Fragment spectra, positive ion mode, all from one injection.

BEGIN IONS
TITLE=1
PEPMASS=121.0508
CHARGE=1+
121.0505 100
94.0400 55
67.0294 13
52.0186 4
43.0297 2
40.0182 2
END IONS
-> Neutral formula C5H4N4 ([M+H]+); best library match Purine, SMILES c1ncc2nc[nH]c2n1.
Peaks:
- 121.0505 = precursor
- 94.0400 = C4H4N3+
- 67.0294 = C3H3N2+
- 52.0186 = C3H2N+
- 40.0182 = C2H2N+

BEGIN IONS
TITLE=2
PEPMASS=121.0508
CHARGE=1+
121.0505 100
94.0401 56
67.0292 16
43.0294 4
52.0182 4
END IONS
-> Putatively Purine (C5H4N4, [M+H]+): c1ncnc2[nH]cnc12.
Peaks:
- 121.0505 = precursor
- 94.0401 = C4H4N3+
- 67.0292 = C3H3N2+
- 52.0182 = C3H2N+

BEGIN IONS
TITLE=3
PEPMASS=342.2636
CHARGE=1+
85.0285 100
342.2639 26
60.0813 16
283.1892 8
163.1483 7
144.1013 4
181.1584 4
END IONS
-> acylcarnitine; CAR 12:1; C19H35NO4; [M+H]+.
Peaks:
- 342.2639 = precursor
- 283.1892 = C16H27O4+
- 163.1483 = C12H19+
- 85.0285 = C4H5O2+
- 60.0813 = C3H10N+

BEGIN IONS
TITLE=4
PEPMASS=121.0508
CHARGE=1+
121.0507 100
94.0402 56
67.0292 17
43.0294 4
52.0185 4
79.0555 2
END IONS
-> Putatively Purine (C5H4N4, [M+H]+): c1ncc2nc[nH]c2n1.
Peaks:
- 121.0507 = precursor
- 94.0402 = C4H4N3+
- 67.0292 = C3H3N2+
- 52.0185 = C3H2N+

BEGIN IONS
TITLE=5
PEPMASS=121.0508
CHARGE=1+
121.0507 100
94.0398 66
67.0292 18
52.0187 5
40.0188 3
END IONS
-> Purine, C5H4N4, [M+H]+, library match (level 2). SMILES n1cncc2nc[nH]c12.
Peaks:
- 121.0507 = precursor
- 94.0398 = C4H4N3+
- 67.0292 = C3H3N2+
- 52.0187 = C3H2N+
- 40.0188 = C2H2N+

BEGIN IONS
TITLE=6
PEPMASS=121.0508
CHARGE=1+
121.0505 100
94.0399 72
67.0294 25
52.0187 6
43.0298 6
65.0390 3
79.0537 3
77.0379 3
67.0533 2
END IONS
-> Putatively Purine (C5H4N4, [M+H]+): c1ncc2nc[nH]c2n1.
Peaks:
- 121.0505 = precursor
- 94.0399 = C4H4N3+
- 67.0294 = C3H3N2+
- 52.0187 = C3H2N+

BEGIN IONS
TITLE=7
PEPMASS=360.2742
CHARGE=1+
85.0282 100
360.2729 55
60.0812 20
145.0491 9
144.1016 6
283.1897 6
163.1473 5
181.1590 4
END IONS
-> Level 3: CAR 12:0;O | C19H37NO5 | [M+H]+.
Peaks:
- 360.2729 = precursor
- 283.1897 = C16H27O4+
- 181.1590 = C12H21O+
- 163.1473 = C12H19+
- 145.0491 = C6H9O4+
- 144.1016 = C7H14NO2+
- 85.0282 = C4H5O2+
- 60.0812 = C3H10N+

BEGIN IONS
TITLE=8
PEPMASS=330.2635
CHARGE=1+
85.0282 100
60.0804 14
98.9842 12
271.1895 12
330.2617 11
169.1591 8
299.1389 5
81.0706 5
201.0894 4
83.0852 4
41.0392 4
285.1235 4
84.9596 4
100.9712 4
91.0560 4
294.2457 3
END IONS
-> Fragments are those of a acylcarnitine. Mass fits CAR 11:0, C18H35NO4, as [M+H]+.
Peaks:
- 330.2617 = precursor
- 271.1895 = C15H27O4+
- 169.1591 = C11H21O+
- 85.0282 = C4H5O2+
- 83.0852 = C6H11+
- 81.0706 = C6H9+
- 60.0804 = C3H10N+
- 41.0392 = C3H5+

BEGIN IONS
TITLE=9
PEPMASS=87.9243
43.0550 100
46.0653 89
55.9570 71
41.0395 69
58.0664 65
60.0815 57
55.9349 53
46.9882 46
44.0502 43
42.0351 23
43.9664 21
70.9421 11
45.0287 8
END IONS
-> Not annotated.

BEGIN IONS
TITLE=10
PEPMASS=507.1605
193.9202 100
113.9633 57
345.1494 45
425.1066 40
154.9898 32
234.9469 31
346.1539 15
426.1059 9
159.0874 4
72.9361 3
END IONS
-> Unknown.

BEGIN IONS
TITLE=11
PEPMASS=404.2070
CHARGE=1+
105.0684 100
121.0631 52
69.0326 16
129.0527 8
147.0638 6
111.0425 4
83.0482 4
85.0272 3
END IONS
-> Not annotated.

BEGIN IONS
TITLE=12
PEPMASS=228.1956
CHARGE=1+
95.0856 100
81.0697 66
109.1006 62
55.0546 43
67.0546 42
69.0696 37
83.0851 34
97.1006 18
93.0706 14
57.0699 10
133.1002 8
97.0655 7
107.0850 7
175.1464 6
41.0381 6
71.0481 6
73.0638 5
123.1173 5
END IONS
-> Ion formula C13H26NO2+; adduct and structure open. (p = 1.00).
Peaks:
- 133.1002 = C10H13+
- 123.1173 = C9H15+
- 109.1006 = C8H13+
- 107.0850 = C8H11+
- 97.1006 = C7H13+
- 97.0655 = C6H9O+
- 95.0856 = C7H11+
- 93.0706 = C7H9+
- 83.0851 = C6H11+
- 81.0697 = C6H9+
- 73.0638 = C4H9O+
- 71.0481 = C4H7O+
- 69.0696 = C5H9+
- 67.0546 = C5H7+
- 57.0699 = C4H9+
- 55.0546 = C4H7+
- 41.0381 = C3H5+

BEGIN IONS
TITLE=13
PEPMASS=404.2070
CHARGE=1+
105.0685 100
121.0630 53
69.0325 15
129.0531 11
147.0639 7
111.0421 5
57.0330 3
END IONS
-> [M+H-H2O]+, C23H27N5O3, COc1cc2nc(N3CCN(C(=O)C4=CC5C=CC4CC5)CC3)nc(N)c2cc1OC, Prazobind [level 2].
Peaks:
- 121.0630 = C6H7N3+•

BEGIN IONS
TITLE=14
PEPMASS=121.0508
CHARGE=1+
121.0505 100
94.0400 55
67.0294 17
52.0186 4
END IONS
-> [M+H]+, C5H4N4, c1ncc2nc[nH]c2n1, Purine [level 2].
Peaks:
- 121.0505 = precursor
- 94.0400 = C4H4N3+
- 67.0294 = C3H3N2+
- 52.0186 = C3H2N+

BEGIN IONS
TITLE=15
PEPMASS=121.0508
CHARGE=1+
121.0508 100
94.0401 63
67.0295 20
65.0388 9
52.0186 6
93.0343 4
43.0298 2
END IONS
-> C5H4N4, seen as [M+H]+. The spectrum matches Purine, n1c[nH]c2ncncc12 (MSI level 2).
Peaks:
- 121.0508 = precursor
- 94.0401 = C4H4N3+
- 67.0295 = C3H3N2+
- 52.0186 = C3H2N+

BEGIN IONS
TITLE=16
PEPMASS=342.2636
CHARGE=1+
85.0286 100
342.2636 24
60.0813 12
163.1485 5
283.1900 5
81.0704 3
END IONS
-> Level 3: CAR 12:1 | C19H35NO4 | [M+H]+.
Peaks:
- 342.2636 = precursor
- 283.1900 = C16H27O4+
- 163.1485 = C12H19+
- 85.0286 = C4H5O2+
- 60.0813 = C3H10N+

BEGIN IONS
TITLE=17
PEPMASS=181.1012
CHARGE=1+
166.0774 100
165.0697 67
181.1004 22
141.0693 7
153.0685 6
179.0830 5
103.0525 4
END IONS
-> Ion formula C14H13+; adduct and structure open. (p = 1.00).
Peaks:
- 181.1004 = precursor
- 166.0774 = C13H10+•
- 165.0697 = C13H9+
- 141.0693 = C11H9+

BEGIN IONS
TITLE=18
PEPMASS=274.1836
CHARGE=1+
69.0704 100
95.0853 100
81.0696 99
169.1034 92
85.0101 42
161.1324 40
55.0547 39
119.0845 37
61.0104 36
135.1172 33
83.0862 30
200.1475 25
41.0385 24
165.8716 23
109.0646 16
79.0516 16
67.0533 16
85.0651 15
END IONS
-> Ion formula C14H28NO2S+; adduct and structure open. (p = 0.99).
Peaks:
- 200.1475 = C11H22NS+
- 169.1034 = C10H17S+
- 161.1324 = C12H17+
- 135.1172 = C10H15+
- 119.0845 = C9H11+
- 109.0646 = C7H9O+
- 95.0853 = C7H11+
- 85.0651 = C5H9O+
- 85.0101 = C4H5S+
- 83.0862 = C6H11+
- 81.0696 = C6H9+
- 69.0704 = C5H9+
- 67.0533 = C5H7+
- 61.0104 = C2H5S+
- 55.0547 = C4H7+
- 41.0385 = C3H5+

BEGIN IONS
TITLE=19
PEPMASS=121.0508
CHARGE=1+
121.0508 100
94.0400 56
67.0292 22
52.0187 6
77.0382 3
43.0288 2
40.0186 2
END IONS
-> [M+H]+, C5H4N4, c1ncc2nc[nH]c2n1, Purine [level 2].
Peaks:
- 121.0508 = precursor
- 94.0400 = C4H4N3+
- 67.0292 = C3H3N2+
- 52.0187 = C3H2N+
- 40.0186 = C2H2N+

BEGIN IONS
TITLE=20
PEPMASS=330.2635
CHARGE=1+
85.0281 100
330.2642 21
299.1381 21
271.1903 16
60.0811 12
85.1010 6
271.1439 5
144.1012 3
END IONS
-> Lipid: CAR 11:0 (C18H35NO4, [M+H]+).
Peaks:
- 330.2642 = precursor
- 271.1903 = C15H27O4+
- 85.1010 = C6H13+
- 85.0281 = C4H5O2+
- 60.0811 = C3H10N+

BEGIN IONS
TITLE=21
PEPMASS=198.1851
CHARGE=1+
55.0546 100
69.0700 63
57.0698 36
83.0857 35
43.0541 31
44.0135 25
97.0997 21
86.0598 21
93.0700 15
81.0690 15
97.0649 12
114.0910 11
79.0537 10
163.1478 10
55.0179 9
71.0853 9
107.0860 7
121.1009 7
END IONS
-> [M+H]+ of Azacyclotridecan-2-one (C12H23NO); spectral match. O=C1CCCCCCCCCCCN1.
Peaks:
- 121.1009 = C9H13+
- 114.0910 = C6H12NO+
- 107.0860 = C8H11+
- 97.0649 = C6H9O+
- 93.0700 = C7H9+
- 86.0598 = C4H8NO+
- 83.0857 = C6H11+
- 81.0690 = C6H9+
- 79.0537 = C6H7+
- 71.0853 = C5H11+
- 69.0700 = C5H9+
- 57.0698 = C4H9+
- 55.0546 = C4H7+
- 55.0179 = C3H3O+
- 44.0135 = CH2NO+
- 43.0541 = C3H7+

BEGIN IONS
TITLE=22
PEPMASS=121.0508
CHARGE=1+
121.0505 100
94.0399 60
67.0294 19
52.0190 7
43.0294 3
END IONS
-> C5H4N4, seen as [M+H]+. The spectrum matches Purine, c1ncc2nc[nH]c2n1 (MSI level 2).
Peaks:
- 121.0505 = precursor
- 94.0399 = C4H4N3+
- 67.0294 = C3H3N2+
- 52.0190 = C3H2N+

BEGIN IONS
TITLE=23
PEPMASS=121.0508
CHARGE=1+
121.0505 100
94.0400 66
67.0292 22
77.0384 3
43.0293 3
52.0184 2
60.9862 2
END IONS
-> Neutral formula C5H4N4 ([M+H]+); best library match Purine, SMILES c1ncc2nc[nH]c2n1.
Peaks:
- 121.0505 = precursor
- 94.0400 = C4H4N3+
- 67.0292 = C3H3N2+
- 52.0184 = C3H2N+

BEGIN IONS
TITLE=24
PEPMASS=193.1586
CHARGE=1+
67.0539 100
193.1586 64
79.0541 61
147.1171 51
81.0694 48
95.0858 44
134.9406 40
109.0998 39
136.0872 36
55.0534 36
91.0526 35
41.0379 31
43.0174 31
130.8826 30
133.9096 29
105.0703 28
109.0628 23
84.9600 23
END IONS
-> Ion formula C13H21O+; adduct and structure open. (p = 0.99).
Peaks:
- 193.1586 = precursor
- 147.1171 = C11H15+
- 136.0872 = C9H12O+•
- 105.0703 = C8H9+
- 95.0858 = C7H11+
- 81.0694 = C6H9+
- 79.0541 = C6H7+
- 67.0539 = C5H7+
- 55.0534 = C4H7+
- 43.0174 = C2H3O+
- 41.0379 = C3H5+
Possible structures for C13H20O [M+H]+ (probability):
- 1,6,6-trimethyl-1,2,3,5,7,7a-hexahydroindene-4-carbaldehyde, CC1CCC2=C(C=O)CC(C)(C)CC21: 13%
- 5,8-Megastigmadien-4-one, CC=CCC1=C(C)C(=O)CCC1(C)C: 9%
- Myrac aldehyde, CC(C)=CCCC1=CCC(C=O)CC1: 9%
- other: 69%

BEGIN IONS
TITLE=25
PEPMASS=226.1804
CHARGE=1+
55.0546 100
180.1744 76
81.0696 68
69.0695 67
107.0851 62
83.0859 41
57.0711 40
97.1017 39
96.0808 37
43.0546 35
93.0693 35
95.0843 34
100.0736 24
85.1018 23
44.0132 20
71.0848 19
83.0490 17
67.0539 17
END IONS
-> Ion formula C13H24NO2+; adduct and structure open. (p = 1.00).
Peaks:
- 180.1744 = C12H22N+
- 107.0851 = C8H11+
- 97.1017 = C7H13+
- 96.0808 = C6H10N+
- 93.0693 = C7H9+
- 85.1018 = C6H13+
- 83.0859 = C6H11+
- 83.0490 = C5H7O+
- 81.0696 = C6H9+
- 71.0848 = C5H11+
- 69.0695 = C5H9+
- 67.0539 = C5H7+
- 55.0546 = C4H7+
- 44.0132 = CH2NO+
- 43.0546 = C3H7+

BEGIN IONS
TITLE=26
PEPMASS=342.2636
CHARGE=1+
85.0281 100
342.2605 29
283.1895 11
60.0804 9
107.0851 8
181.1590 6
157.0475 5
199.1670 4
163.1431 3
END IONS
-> Level 3: CAR 12:1 | C19H35NO4 | [M+H]+.
Peaks:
- 342.2605 = precursor
- 283.1895 = C16H27O4+
- 181.1590 = C12H21O+
- 107.0851 = C8H11+
- 85.0281 = C4H5O2+
- 60.0804 = C3H10N+

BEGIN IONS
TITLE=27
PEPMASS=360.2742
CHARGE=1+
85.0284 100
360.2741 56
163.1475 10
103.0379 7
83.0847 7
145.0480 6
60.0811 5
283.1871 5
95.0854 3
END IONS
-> acylcarnitine; CAR 12:0;O; C19H37NO5; [M+H]+.
Peaks:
- 360.2741 = precursor
- 163.1475 = C12H19+
- 103.0379 = C4H7O3+
- 85.0284 = C4H5O2+
- 83.0847 = C6H11+
- 60.0811 = C3H10N+

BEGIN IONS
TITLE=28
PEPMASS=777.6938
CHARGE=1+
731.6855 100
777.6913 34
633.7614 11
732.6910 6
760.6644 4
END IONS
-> Ion formula C47H94NaO6+; adduct and structure open. (p = 0.92).
Peaks:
- 777.6913 = precursor
- 731.6855 = C46H92NaO4+

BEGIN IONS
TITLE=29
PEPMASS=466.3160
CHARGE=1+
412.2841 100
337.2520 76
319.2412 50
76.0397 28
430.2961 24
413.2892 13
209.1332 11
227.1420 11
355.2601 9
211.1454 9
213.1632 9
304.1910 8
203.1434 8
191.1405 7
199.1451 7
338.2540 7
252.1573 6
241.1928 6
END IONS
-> Tentative: glycocholic acid (C26H43NO6, [M+H]+), CC(CCC(=O)NCC(=O)O)C1CCC2C3C(O)CC4CC(O)CCC4(C)C3CC(O)C12C, or a close isomer.
Peaks:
- 430.2961 = C26H40NO4+
- 412.2841 = C26H38NO3+
- 337.2520 = C24H33O+
- 319.2412 = C24H31+
- 227.1420 = C16H19O+
- 213.1632 = C16H21+
- 209.1332 = C16H17+
- 76.0397 = C2H6NO2+

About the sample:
Organism or sample type: Homo sapiens
Mass spectrometer: 6545 Q-TOF LC/MS
Sample: dose: 05 uL injection
Project: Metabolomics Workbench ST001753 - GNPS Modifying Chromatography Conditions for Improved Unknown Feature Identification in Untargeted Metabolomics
